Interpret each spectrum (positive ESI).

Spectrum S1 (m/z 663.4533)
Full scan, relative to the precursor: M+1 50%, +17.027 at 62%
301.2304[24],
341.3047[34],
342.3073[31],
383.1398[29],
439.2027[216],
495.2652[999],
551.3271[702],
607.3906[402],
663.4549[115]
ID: Level 2: Tris(2,4-di-tert-butylphenyl)phosphate | C42H63O4P | [M+H]+ | CC(C)(C)c1ccc(OP(=O)(Oc2ccc(C(C)(C)C)cc2C(C)(C)C)Oc2ccc(C(C)(C)C)cc2C(C)(C)C)c(C(C)(C)C)c1. Belongs to Organic acids and derivatives > Organic phosphoric acids and derivatives. Retention 23.1 min. Collision energy 25.
Annotated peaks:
  663.4549 = precursor
  607.3906 = C38H56O4P+ (C4H8 lost)
  551.3271 = C34H48O4P+ (C8H16 lost)
  495.2652 = C30H40O4P+ (C12H24 lost)
  439.2027 = C26H32O4P+
  383.1398 = C22H24O4P+

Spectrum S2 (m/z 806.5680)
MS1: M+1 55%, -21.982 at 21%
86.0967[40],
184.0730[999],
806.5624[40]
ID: Lipid: PC 38:6 (C46H80NO8P, [M+H]+). Retention 23.1 min. Collision energy 25.
Annotated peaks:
  806.5624 = precursor
  184.0730 = C5H15NO4P+
  86.0967 = C5H12N+

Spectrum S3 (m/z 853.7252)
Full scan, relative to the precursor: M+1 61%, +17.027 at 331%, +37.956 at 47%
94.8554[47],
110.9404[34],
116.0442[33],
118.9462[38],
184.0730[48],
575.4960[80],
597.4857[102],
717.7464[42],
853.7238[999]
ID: No confident match or formula. Retention 23.1 min. Collision energy 25.

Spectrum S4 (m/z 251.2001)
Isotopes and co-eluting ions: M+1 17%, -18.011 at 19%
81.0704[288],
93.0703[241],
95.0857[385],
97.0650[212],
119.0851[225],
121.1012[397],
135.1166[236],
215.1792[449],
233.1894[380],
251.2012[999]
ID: Composition C16H27O2+; not identified further. Estimated probability 1.00. Retention 23.1 min. Collision energy 25.
Annotated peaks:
  251.2012 = precursor
  233.1894 = C16H25O+ (H2O lost)
  215.1792 = C16H23+ (2 H2O lost)
  135.1166 = C10H15+ (C6H12O2 lost)
  121.1012 = C9H13+ (C7H14O2 lost)
  119.0851 = C9H11+ (C7H16O2 lost)
  97.0650 = C6H9O+ (C10H18O lost)
  95.0857 = C7H11+ (C9H16O2 lost)
  93.0703 = C7H9+ (C9H18O2 lost)
  81.0704 = C6H9+ (C10H18O2 lost)

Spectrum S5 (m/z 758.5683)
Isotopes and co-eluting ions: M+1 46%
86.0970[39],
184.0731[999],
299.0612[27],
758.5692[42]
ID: Fragments are those of a phosphatidylcholine. Mass fits PC 34:2, C42H80NO8P, as [M+H]+. Retention 23.1 min. Collision energy 25.
Annotated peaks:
  758.5692 = precursor
  184.0731 = C5H15NO4P+

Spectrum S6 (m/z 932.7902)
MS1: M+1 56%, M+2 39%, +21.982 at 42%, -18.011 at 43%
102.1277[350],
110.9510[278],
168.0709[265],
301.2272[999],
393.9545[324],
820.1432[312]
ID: No annotation. Retention 23.1 min. Collision energy 25.

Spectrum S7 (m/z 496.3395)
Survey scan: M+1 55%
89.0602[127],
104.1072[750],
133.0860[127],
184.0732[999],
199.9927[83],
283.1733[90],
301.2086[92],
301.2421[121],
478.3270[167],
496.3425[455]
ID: lysophosphatidylcholine; LPC 16:0; C24H50NO7P; [M+H]+. Retention 23.1 min. Collision energy 25.
Annotated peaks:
  496.3425 = precursor
  184.0732 = C5H15NO4P+
  104.1072 = C5H14NO+

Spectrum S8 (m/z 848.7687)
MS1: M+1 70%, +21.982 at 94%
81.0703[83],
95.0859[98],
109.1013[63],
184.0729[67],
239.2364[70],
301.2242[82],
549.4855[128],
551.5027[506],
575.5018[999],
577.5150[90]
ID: [M+NH4]+ of TG 50:2, C53H98O6 (rule-based lipid annotation). Retention 23.2 min. Collision energy 25.
Annotated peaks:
  575.5018 = C37H67O4+
  551.5027 = C35H67O4+
  239.2364 = C16H31O+
  109.1013 = C8H13+
  95.0859 = C7H11+
  81.0703 = C6H9+

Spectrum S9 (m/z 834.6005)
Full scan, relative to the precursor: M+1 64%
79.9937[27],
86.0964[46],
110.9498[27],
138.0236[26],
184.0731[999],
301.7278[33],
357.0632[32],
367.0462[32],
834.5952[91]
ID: Level 3: PC 40:6 | C48H84NO8P | [M+H]+. Retention 23.2 min. Collision energy 25.
Annotated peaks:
  834.5952 = precursor
  184.0731 = C5H15NO4P+
  86.0964 = C5H12N+

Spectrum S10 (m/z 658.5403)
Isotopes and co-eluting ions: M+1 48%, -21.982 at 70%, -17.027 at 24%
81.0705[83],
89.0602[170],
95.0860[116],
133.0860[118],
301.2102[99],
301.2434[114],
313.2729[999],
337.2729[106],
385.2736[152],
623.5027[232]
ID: Lipid: DG 16:0_22:6 (C41H68O5, [M+NH4]+). Retention 23.2 min. Collision energy 25.
Annotated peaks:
  623.5027 = C41H67O4+ (H2O + NH3 lost)
  385.2736 = C25H37O3+
  337.2729 = C21H37O3+
  313.2729 = C19H37O3+
  95.0860 = C7H11+
  81.0705 = C6H9+

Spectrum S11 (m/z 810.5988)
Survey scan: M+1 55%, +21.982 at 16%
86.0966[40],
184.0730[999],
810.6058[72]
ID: PC 38:4, C46H84NO8P, [M+H]+; phosphatidylcholine by its class-specific fragments. Sum composition; the individual chains are not resolved. Retention 23.2 min. Collision energy 25.
Annotated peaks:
  810.6058 = precursor
  184.0730 = C5H15NO4P+

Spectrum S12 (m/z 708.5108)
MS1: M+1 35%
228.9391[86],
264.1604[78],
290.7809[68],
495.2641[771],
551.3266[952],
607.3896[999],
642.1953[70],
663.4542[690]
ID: Unknown. Retention 23.2 min. Collision energy 25.

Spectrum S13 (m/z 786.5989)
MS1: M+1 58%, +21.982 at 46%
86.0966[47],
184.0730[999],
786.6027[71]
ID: [M+H]+ of PC 36:2, C44H84NO8P (rule-based lipid annotation). Retention 23.2 min. Collision energy 25.
Annotated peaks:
  786.6027 = precursor
  184.0730 = C5H15NO4P+
  86.0966 = C5H12N+

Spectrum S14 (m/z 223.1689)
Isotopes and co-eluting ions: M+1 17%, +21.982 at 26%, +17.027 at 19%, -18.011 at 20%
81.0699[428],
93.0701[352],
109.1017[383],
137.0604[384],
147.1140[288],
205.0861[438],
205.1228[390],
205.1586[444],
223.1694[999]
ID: Composition C14H23O2+; not identified further. Estimated probability 0.97. Retention 23.2 min. Collision energy 25.
Annotated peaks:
  223.1694 = precursor
  205.1586 = C14H21O+ (H2O lost)
  137.0604 = C8H9O2+ (C6H14 lost)
  109.1017 = C8H13+ (C6H10O2 lost)
  93.0701 = C7H9+ (C7H14O2 lost)
  81.0699 = C6H9+ (C8H14O2 lost)
Structure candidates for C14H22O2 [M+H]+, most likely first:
  3,7,10-trimethyl-2-oxatricyclo[5.4.1.04,12]dodec-9-en-4-ol, CC1=CCC2(C)CCC3(O)C(C)OC(C1)C23 (0.11)
  15-oxatetracyclo[7.5.1.01,11.03,7]pentadecan-9-ol, OC12CC3CCCC3CC3(CCCC3C1)O2 (0.09)
  CC1(C)OC23CC1CCC2CCC=C3CO (0.06)
  something else (0.74)

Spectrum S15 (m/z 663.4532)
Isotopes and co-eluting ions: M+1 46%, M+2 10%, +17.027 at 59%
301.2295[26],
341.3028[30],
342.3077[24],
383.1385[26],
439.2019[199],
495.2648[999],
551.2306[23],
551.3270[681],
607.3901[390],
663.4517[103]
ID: C42H63O4P, seen as [M+H]+. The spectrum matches Tris(2,4-di-tert-butylphenyl)phosphate, CC(C)(C)c1ccc(OP(=O)(Oc2ccc(C(C)(C)C)cc2C(C)(C)C)Oc2ccc(C(C)(C)C)cc2C(C)(C)C)c(C(C)(C)C)c1 (MSI level 2). Class: Organic phosphoric acids and derivatives. May be an in-source fragment of S12. Retention 23.2 min. Collision energy 25.
Annotated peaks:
  663.4517 = precursor
  607.3901 = C38H56O4P+ (C4H8 lost)
  551.3270 = C34H48O4P+ (C8H16 lost)
  495.2648 = C30H40O4P+ (C12H24 lost)

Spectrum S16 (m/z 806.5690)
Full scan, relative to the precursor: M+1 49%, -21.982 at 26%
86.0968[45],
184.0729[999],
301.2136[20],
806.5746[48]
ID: Lipid: PC 38:6 (C46H80NO8P, [M+H]+). Retention 23.2 min. Collision energy 25.
Annotated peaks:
  806.5746 = precursor
  184.0729 = C5H15NO4P+
  86.0968 = C5H12N+

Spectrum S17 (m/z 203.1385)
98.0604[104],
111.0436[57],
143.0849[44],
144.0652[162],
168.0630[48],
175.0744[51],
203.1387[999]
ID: Composition C9H19N2O3+; not identified further. Estimated probability 0.97. Retention 23.2 min. Collision energy 25.
Annotated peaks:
  203.1387 = precursor
  144.0652 = C6H10NO3+ (C3H9N lost)
  111.0436 = C6H7O2+ (C3H12N2O lost)
  98.0604 = C5H8NO+ (C4H11NO2 lost)
Structure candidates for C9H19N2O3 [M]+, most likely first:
  C[N+](C)(C)CCCC(=O)NCC(=O)O (in silico) (0.13)
  C[N+](C)(C)CC(=O)NCCCC(=O)O (in silico) (0.03)
  something else (0.84)

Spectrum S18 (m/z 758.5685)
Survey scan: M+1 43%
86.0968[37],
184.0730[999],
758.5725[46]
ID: Lipid PC 34:2 (C42H80NO8P, [M+H]+); chains and positions are not fixed. Estimated probability 0.99. Retention 23.3 min. Collision energy 25.
Annotated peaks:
  758.5725 = precursor
  184.0730 = C5H15NO4P+

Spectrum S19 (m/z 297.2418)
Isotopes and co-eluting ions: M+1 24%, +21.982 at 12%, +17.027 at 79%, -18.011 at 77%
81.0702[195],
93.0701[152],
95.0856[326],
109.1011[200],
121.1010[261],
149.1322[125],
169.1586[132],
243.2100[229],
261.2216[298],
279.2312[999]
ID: Composition C18H33O3+; not identified further. Estimated probability 1.00. Retention 23.3 min. Collision energy 25.
Annotated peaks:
  279.2312 = C18H31O2+ (H2O lost)
  261.2216 = C18H29O+ (2 H2O lost)
  169.1586 = C11H21O+ (C7H12O2 lost)
  149.1322 = C11H17+ (C7H16O3 lost)
  121.1010 = C9H13+ (C9H20O3 lost)
  109.1011 = C8H13+ (C10H20O3 lost)
  95.0856 = C7H11+
  93.0701 = C7H9+
  81.0702 = C6H9+

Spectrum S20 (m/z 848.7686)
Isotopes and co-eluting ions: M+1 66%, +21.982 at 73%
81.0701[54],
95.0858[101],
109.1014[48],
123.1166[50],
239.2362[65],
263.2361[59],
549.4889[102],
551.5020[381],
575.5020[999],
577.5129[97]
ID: [M+NH4]+ of TG 50:2, C53H98O6 (rule-based lipid annotation). Sum composition; the individual chains are not resolved. Retention 23.3 min. Collision energy 25.
Annotated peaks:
  575.5020 = C37H67O4+
  551.5020 = C35H67O4+
  549.4889 = C35H65O4+
  123.1166 = C9H15+
  109.1014 = C8H13+
  95.0858 = C7H11+
  81.0701 = C6H9+

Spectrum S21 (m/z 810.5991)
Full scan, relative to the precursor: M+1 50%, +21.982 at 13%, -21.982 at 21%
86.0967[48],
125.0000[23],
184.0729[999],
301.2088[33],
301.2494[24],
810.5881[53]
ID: phosphatidylcholine; PC 38:4; C46H84NO8P; [M+H]+. Retention 23.3 min. Collision energy 25.
Annotated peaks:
  184.0729 = C5H15NO4P+
  86.0967 = C5H12N+

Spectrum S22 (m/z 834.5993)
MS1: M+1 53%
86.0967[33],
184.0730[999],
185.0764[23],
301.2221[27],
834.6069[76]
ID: PC 40:6, C48H84NO8P, [M+H]+; phosphatidylcholine by its class-specific fragments. Only the total of carbons and double bonds is known. Retention 23.3 min. Collision energy 25.
Annotated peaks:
  834.6069 = precursor
  184.0730 = C5H15NO4P+

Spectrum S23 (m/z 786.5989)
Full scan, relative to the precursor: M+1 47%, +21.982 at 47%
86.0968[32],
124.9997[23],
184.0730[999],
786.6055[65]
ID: Level 3: PC 36:2 | C44H84NO8P | [M+H]+. Retention 23.3 min. Collision energy 25.
Annotated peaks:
  786.6055 = precursor
  184.0730 = C5H15NO4P+

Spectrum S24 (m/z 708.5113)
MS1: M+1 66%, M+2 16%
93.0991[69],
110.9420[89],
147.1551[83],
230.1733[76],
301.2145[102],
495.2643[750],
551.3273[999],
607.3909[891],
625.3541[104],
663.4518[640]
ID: Unknown. Retention 23.3 min. Collision energy 25.

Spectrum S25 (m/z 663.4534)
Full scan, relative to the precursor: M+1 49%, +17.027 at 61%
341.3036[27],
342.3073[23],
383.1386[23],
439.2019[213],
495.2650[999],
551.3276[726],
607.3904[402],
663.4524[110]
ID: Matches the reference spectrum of Tris(2,4-di-tert-butylphenyl)phosphate. Formula C42H63O4P, ion [M+H]+, structure CC(C)(C)c1ccc(OP(=O)(Oc2ccc(C(C)(C)C)cc2C(C)(C)C)Oc2ccc(C(C)(C)C)cc2C(C)(C)C)c(C(C)(C)C)c1. Belongs to Organic phosphoric acids and derivatives. May be an in-source fragment of S24. Retention 23.3 min. Collision energy 25.
Annotated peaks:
  663.4524 = precursor
  607.3904 = C38H56O4P+ (C4H8 lost)
  551.3276 = C34H48O4P+ (C8H16 lost)
  495.2650 = C30H40O4P+ (C12H24 lost)

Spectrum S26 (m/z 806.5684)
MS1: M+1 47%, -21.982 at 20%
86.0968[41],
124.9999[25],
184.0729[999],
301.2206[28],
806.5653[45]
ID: phosphatidylcholine; PC 38:6; C46H80NO8P; [M+H]+. Sum composition; the individual chains are not resolved. Retention 23.4 min. Collision energy 25.
Annotated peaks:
  806.5653 = precursor
  184.0729 = C5H15NO4P+
  86.0968 = C5H12N+

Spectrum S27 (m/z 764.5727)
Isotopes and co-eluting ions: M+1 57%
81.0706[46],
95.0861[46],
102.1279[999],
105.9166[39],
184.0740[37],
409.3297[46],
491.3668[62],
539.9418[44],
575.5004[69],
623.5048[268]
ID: No annotation. Retention 23.4 min. Collision energy 25.

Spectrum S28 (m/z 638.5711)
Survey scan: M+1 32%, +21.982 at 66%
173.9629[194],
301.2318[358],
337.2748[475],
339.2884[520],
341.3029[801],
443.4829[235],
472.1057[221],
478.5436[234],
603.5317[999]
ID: Lipid: DG 36:2 (C39H72O5, [M+NH4]+). Retention 23.4 min. Collision energy 25.
Annotated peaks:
  339.2884 = C21H39O3+
  337.2748 = C21H37O3+

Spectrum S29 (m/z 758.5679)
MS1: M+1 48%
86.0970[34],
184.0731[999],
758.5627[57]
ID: [M+H]+ of PC 34:2, C42H80NO8P (rule-based lipid annotation). Retention 23.4 min. Collision energy 25.
Annotated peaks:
  758.5627 = precursor
  184.0731 = C5H15NO4P+

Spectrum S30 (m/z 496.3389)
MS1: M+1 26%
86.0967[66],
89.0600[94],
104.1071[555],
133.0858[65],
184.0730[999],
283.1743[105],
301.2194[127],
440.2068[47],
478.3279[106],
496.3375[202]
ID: Lipid: LPC 16:0 (C24H50NO7P, [M+H]+). Retention 23.4 min. Collision energy 25.
Annotated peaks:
  496.3375 = precursor
  478.3279 = C24H49NO6P+ (H2O lost)
  184.0730 = C5H15NO4P+
  104.1071 = C5H14NO+
  86.0967 = C5H12N+

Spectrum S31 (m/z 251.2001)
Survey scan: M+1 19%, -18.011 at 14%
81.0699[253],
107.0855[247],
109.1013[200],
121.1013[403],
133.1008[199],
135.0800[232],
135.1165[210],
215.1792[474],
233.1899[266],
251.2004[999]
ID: Composition C16H27O2+; not identified further. Estimated probability 1.00. Retention 23.4 min. Collision energy 25.
Annotated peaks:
  251.2004 = precursor
  233.1899 = C16H25O+ (H2O lost)
  215.1792 = C16H23+ (2 H2O lost)
  135.1165 = C10H15+ (C6H12O2 lost)
  135.0800 = C9H11O+ (C7H16O lost)
  133.1008 = C10H13+ (C6H14O2 lost)
  121.1013 = C9H13+ (C7H14O2 lost)
  109.1013 = C8H13+ (C8H14O2 lost)
  107.0855 = C8H11+ (C8H16O2 lost)
  81.0699 = C6H9+ (C10H18O2 lost)

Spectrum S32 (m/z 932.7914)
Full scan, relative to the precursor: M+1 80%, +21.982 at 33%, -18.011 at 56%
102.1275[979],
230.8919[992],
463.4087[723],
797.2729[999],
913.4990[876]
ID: No confident match or formula. Retention 23.4 min. Collision energy 25.

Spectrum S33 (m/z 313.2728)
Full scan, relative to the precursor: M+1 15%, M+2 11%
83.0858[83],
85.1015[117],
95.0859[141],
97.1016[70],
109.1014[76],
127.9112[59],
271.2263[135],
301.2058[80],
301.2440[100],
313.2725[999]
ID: Composition C19H37O3+; not identified further. Possibly formed in the source. Estimated probability 1.00. Retention 23.4 min. Collision energy 25.
Annotated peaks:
  313.2725 = precursor
  271.2263 = C16H31O3+ (C3H6 lost)
  109.1014 = C8H13+
  97.1016 = C7H13+
  95.0859 = C7H11+
  85.1015 = C6H13+
  83.0858 = C6H11+

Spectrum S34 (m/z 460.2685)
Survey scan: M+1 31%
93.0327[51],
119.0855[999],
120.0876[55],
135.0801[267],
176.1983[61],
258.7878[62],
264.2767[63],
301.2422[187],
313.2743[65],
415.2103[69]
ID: Unknown. Retention 23.4 min. Collision energy 25.

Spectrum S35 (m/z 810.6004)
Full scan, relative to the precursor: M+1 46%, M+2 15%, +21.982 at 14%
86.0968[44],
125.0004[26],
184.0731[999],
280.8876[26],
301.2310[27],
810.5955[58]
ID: Lipid: PC 38:4 (C46H84NO8P, [M+H]+). Retention 23.4 min. Collision energy 25.
Annotated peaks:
  810.5955 = precursor
  184.0731 = C5H15NO4P+
  86.0968 = C5H12N+

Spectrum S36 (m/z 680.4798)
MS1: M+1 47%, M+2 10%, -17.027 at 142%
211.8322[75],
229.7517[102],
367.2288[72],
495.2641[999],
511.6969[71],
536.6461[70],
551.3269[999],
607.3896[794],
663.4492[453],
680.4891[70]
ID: Composition C42H67NO4P+; not identified further. Another ion of the same compound would help confirm this. Estimated probability 0.97. Retention 23.4 min. Collision energy 25.
Annotated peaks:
  680.4891 = precursor
  607.3896 = C38H56O4P+ (C4H11N lost)
  551.3269 = C34H48O4P+ (C8H19N lost)

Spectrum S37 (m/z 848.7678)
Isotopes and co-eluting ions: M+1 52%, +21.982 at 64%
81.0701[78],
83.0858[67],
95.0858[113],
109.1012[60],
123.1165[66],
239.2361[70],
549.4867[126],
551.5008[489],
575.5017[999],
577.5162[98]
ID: Level 3: TG 50:2 | C53H98O6 | [M+NH4]+. Only the total of carbons and double bonds is known. Retention 23.4 min. Collision energy 25.
Annotated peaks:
  575.5017 = C37H67O4+
  549.4867 = C35H65O4+
  123.1165 = C9H15+
  109.1012 = C8H13+
  95.0858 = C7H11+
  83.0858 = C6H11+
  81.0701 = C6H9+

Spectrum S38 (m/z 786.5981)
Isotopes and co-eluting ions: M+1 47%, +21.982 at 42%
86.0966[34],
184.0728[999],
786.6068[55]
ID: Level 3: PC 36:2 | C44H84NO8P | [M+H]+. Retention 23.5 min. Collision energy 25.
Annotated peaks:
  786.6068 = precursor
  184.0728 = C5H15NO4P+

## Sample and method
Species: Mus musculus
MS platform: Thermo Q Exactive Plus Orbitrap
Genotype: wild type
Material: liver
Method: positive mode, reversed phase C18
Treatment: 24 h fasting, no NAC
Sample: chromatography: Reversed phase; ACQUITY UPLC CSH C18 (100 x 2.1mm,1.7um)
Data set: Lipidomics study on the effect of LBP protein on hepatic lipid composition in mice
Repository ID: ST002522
